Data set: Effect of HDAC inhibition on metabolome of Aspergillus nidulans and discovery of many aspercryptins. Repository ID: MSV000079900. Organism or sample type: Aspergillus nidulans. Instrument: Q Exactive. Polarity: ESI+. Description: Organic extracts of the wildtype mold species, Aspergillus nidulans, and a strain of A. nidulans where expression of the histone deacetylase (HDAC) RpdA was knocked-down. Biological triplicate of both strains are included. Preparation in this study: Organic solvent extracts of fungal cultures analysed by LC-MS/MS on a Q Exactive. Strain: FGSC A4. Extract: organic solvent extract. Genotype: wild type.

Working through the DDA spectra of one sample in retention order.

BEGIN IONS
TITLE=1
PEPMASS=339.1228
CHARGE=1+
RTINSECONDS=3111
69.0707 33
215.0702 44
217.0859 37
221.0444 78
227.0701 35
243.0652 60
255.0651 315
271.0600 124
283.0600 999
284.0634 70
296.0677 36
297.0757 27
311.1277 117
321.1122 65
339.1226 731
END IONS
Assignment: Ion formula C20H19O5+; adduct and structure open. (p = 1.00)

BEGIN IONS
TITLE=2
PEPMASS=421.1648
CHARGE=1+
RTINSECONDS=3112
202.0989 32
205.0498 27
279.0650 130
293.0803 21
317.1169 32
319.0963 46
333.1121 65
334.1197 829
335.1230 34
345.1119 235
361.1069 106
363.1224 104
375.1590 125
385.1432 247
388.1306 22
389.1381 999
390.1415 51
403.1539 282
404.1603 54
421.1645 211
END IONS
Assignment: Ion formula C25H25O6+; adduct and structure open. (p = 0.99)

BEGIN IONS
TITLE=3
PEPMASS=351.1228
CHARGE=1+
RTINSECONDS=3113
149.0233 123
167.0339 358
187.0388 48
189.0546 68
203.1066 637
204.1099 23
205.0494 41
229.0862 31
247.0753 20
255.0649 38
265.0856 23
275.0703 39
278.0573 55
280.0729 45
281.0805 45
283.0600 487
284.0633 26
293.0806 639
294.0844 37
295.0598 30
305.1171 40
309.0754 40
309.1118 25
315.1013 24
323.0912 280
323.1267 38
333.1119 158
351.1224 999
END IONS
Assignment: Ion formula C21H19O5+; adduct and structure open. (p = 0.99)

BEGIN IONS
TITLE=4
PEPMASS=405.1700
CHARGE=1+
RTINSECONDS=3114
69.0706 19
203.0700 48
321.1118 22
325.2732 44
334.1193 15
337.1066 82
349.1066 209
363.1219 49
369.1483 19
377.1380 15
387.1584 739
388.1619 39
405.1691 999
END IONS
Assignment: Ion formula C25H25O5+; adduct and structure open. (p = 1.00)

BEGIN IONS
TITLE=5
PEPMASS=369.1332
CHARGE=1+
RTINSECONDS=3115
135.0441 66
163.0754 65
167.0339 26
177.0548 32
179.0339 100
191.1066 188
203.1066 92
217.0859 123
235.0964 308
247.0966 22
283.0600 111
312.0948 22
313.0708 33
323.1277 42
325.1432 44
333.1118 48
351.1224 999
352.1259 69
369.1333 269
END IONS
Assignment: Ion formula C21H21O6+; adduct and structure open. (p = 1.00)

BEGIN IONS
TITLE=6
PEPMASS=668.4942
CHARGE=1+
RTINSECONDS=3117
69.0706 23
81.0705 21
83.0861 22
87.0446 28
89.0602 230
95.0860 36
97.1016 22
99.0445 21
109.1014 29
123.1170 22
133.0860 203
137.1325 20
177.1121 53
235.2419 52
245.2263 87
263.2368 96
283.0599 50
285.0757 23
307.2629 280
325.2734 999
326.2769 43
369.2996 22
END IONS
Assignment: C34H70NO11+; most likely C34H66O11 as [M+NH4]+. No structure assigned. (p = 0.90)

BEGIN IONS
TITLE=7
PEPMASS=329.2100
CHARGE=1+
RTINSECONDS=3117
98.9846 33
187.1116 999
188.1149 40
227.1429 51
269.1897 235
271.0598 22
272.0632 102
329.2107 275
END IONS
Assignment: C21H29O3+; most likely C21H28O3 as [M+H]+. No structure assigned. Likely class: Prenol lipids. (p = 0.97).
Candidates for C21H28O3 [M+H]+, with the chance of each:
  methyl 7-oxodehydroabietate, COC(=O)C1(C)CCCC2(C)c3ccc(C(C)C)cc3C(=O)CC12 49%
  COC(=O)C1(C)CCCC2(C)c3cc(O)c(C(C)C)cc3C=CC12 14%
  C=C(C)c1cc(O)cc2c1CCC1C(C)(C(=O)OC)CCCC21C 6%
  none of these 31%

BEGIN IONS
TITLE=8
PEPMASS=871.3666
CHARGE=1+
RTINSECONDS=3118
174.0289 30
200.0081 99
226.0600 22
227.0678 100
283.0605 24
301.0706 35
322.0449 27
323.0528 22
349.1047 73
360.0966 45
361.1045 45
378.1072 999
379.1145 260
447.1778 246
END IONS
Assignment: Ion formula C50H56NaO12+; adduct and structure open. (p = 0.98).
Candidates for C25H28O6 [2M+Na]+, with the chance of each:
  arugosin A (hydroxy-aldehyde form), CC(C)=CCOc1c(C)cc(O)c(C(=O)c2c(O)ccc(CC=C(C)C)c2O)c1C=O 18%
  arugosin A (lactol form), CC(C)=CCOc1c(C)cc(O)c2c1C(O)Oc1ccc(CC=C(C)C)c(O)c1C2=O 7%
  arugosin B, CC(C)=CCOc1c(C)cc(O)c2c1C(O)Oc1c(CC=C(C)C)ccc(O)c1C2=O 5%
  none of these 70%

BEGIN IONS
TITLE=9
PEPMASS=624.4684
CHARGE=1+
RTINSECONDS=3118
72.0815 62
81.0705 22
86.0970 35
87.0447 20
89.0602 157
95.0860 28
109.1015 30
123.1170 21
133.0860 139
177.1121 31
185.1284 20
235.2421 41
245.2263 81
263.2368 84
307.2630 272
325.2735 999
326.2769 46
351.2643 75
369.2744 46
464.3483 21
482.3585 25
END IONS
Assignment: C32H66NO10+; most likely C32H62O10 as [M+NH4]+. No structure assigned. (p = 0.91)

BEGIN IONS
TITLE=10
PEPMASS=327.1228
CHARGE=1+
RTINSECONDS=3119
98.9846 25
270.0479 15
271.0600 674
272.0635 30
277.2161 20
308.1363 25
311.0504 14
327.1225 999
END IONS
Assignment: C19H19O5+; most likely C19H18O5 as [M+H]+. No structure assigned. Likely class: Benzopyrans. (p = 0.91)

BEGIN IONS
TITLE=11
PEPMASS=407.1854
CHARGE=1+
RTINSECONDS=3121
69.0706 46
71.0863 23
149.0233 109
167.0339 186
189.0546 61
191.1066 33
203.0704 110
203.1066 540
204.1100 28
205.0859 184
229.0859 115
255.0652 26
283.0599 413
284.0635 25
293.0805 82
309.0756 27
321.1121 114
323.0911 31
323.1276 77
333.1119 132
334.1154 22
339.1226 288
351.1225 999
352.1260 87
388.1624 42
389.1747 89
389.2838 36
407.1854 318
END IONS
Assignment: Ion formula C25H27O5+; adduct and structure open. (p = 1.00)

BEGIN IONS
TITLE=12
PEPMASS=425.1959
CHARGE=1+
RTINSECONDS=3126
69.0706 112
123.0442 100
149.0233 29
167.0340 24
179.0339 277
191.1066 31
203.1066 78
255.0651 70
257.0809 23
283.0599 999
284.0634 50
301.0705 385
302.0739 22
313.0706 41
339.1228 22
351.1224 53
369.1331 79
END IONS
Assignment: Ion formula C25H29O6+; adduct and structure open. (p = 1.00)

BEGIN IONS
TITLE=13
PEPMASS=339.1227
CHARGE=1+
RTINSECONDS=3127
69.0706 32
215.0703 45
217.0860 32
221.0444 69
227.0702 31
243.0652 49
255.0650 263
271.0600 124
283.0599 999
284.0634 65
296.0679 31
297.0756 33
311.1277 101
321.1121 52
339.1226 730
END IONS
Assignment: Ion formula C20H19O5+; adduct and structure open. (p = 1.00)

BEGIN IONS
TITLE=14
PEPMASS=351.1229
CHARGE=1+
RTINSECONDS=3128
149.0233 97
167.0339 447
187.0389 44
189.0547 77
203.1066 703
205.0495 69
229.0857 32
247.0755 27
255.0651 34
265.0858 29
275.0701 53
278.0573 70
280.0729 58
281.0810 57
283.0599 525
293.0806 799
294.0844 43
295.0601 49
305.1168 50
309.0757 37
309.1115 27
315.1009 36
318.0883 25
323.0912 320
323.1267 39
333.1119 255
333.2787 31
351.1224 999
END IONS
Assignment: Ion formula C21H19O5+; adduct and structure open. (p = 0.99)

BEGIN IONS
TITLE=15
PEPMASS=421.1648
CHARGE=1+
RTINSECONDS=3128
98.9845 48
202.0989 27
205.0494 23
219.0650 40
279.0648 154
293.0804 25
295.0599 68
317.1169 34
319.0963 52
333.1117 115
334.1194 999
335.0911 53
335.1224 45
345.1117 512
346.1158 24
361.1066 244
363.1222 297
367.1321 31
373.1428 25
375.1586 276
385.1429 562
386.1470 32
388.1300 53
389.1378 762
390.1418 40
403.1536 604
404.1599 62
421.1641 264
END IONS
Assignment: C25H25O6+; most likely C25H24O6 as [M+H]+. No structure assigned. (p = 0.97)

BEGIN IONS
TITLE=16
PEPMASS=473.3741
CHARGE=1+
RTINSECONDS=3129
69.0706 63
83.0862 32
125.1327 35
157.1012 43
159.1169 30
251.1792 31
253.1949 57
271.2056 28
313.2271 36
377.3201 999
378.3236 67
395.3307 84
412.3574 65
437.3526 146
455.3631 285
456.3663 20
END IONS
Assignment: Ion formula C29H49N2O3+; adduct and structure open. Likely class: Steroids and steroid derivatives. (p = 0.92)

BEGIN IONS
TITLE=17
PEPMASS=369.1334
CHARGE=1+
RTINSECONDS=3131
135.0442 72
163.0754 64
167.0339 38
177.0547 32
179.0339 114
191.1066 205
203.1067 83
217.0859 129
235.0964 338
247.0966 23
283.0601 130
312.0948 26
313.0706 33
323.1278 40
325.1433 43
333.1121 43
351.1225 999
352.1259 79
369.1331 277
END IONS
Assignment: Ion formula C21H21O6+; adduct and structure open. (p = 1.00)

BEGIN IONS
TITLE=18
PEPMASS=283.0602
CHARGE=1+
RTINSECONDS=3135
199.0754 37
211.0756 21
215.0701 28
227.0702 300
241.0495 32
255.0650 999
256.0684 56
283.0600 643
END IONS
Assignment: Ion formula C16H11O5+; adduct and structure open. (p = 1.00)

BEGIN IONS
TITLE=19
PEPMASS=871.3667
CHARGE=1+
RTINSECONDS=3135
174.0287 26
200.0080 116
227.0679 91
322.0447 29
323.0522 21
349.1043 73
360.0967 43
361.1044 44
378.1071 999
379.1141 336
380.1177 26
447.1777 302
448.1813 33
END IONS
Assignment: Ion formula C50H56NaO12+; adduct and structure open. (p = 0.98).
Candidates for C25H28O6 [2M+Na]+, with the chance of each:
  arugosin A (hydroxy-aldehyde form), CC(C)=CCOc1c(C)cc(O)c(C(=O)c2c(O)ccc(CC=C(C)C)c2O)c1C=O 18%
  arugosin A (lactol form), CC(C)=CCOc1c(C)cc(O)c2c1C(O)Oc1ccc(CC=C(C)C)c(O)c1C2=O 7%
  arugosin B, CC(C)=CCOc1c(C)cc(O)c2c1C(O)Oc1c(CC=C(C)C)ccc(O)c1C2=O 5%
  none of these 70%

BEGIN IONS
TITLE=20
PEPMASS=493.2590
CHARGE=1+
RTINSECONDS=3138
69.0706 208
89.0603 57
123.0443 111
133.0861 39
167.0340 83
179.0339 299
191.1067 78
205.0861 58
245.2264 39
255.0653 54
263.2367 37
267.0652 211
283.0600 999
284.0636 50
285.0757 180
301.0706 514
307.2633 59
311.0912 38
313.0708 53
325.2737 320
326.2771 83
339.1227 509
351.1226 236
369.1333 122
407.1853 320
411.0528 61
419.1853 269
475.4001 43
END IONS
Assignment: C30H37O6+; most likely C30H36O6 as [M+H]+. No structure assigned. (p = 0.93).
Candidates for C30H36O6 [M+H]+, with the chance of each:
  Arugosin G, CC(C)=CCOc1c(C)cc(O)c2c1C(O)Oc1c(CC=C(C)C)cc(CC=C(C)C)c(O)c1C2=O 10%
  none of these 90%
